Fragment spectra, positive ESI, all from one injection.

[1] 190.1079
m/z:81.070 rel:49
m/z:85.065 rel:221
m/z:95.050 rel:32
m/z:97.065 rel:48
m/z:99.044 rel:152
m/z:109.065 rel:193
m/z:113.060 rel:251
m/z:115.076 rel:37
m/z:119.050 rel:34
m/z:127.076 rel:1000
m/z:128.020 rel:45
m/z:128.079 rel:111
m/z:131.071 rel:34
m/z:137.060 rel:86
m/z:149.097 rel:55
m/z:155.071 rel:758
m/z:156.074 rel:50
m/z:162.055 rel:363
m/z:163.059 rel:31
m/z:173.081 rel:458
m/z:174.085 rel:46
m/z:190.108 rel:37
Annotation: Ion C8H16NO4+, likely [M+NH4]+ of C8H12O4; structure open. RT 2.0 min.
Structure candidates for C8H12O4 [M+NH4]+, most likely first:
- CC1(CCC(=O)O)CCC(=O)O1 (in silico): 11%
- 2-(7-oxooxepan-2-yl)acetic acid, O=C(O)CC1CCCCC(=O)O1: 8%
- CC1(C)OC(=O)CC1CC(=O)O: 4%
- 2-(3,3-dimethyl-5-oxooxolan-2-yl)acetic acid, CC1(C)CC(=O)OC1CC(=O)O: 4%
- not listed: 73%

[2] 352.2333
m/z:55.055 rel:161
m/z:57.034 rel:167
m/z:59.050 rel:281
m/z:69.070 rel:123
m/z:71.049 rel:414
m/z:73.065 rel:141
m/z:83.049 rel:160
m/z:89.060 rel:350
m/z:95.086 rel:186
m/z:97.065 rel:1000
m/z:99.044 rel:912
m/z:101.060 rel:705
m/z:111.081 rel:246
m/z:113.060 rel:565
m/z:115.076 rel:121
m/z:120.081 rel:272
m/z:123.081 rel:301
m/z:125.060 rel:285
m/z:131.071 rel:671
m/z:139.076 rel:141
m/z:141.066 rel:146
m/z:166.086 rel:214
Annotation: Composition C16H34NO7+; not identified further. RT 2.0 min.

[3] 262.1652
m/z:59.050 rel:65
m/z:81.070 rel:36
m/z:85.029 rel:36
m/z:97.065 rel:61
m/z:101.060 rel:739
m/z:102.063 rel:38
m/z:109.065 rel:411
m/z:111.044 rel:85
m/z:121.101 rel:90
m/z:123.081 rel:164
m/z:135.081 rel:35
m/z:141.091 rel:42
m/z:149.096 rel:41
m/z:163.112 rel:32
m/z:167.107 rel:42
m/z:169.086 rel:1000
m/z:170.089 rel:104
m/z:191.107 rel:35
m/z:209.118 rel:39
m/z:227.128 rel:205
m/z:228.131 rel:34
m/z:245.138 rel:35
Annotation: Ion C12H24NO5+, likely [M+NH4]+ of C12H20O5; structure open. RT 2.0 min.

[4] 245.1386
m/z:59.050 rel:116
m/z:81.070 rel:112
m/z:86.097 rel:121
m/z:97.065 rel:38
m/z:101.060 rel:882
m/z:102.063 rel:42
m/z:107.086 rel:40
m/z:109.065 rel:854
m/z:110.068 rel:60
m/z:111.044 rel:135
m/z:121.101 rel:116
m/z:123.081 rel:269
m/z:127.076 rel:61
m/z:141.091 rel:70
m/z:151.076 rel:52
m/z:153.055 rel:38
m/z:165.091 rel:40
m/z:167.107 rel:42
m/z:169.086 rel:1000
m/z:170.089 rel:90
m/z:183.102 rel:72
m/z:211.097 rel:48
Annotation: Best formula C12H20O5 as [M+H]+; not identified further. RT 2.0 min.

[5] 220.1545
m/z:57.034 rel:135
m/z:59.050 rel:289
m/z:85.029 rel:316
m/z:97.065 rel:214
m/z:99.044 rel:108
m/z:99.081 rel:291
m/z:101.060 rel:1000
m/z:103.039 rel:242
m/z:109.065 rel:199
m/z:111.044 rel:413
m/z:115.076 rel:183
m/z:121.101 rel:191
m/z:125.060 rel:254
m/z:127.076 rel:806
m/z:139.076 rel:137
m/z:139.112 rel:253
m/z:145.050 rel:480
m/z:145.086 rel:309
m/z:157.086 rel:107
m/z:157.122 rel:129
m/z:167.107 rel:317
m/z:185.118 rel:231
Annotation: Ion C10H22NO4+, likely [M+NH4]+ of C10H18O4; structure open. RT 2.1 min.

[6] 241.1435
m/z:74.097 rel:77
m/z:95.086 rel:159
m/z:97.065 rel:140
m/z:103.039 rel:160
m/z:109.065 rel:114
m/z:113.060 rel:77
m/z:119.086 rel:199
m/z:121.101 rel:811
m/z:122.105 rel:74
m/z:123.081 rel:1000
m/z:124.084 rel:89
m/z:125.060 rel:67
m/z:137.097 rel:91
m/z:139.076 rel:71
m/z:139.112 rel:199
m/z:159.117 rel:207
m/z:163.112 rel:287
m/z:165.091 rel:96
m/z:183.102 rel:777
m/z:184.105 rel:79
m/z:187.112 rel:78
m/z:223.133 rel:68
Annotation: Composition C13H21O4+; not identified further. RT 2.1 min.

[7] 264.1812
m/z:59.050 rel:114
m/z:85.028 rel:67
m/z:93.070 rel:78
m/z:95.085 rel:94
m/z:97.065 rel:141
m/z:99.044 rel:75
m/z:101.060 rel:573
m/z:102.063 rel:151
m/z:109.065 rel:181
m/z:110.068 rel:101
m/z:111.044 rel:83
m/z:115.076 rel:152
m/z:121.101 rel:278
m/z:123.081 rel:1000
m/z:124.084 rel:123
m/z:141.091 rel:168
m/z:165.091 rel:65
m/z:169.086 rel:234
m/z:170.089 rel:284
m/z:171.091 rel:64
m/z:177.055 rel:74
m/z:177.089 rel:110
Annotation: Composition C12H26NO5+; not identified further. This ion alone may not settle the call. RT 2.1 min.

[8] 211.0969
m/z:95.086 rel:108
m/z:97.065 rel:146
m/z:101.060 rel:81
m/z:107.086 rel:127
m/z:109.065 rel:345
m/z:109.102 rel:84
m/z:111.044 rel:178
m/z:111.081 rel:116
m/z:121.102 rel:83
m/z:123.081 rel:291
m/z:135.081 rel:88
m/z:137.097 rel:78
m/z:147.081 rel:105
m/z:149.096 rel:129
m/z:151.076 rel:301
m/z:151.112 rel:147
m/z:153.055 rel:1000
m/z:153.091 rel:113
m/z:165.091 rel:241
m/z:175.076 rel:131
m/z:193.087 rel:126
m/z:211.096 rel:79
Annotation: Composition C11H15O4+; not identified further. RT 2.1 min.

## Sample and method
Sample origin: Mus musculus
Mass spectrometer: Q Exactive
Study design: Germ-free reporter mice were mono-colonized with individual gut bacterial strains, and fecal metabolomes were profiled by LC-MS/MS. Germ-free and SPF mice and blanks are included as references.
This injection: material: feces; treatment: mono-colonized with Prevotella copri
Title: Mono-Colonized GF Reporter Mice
Repository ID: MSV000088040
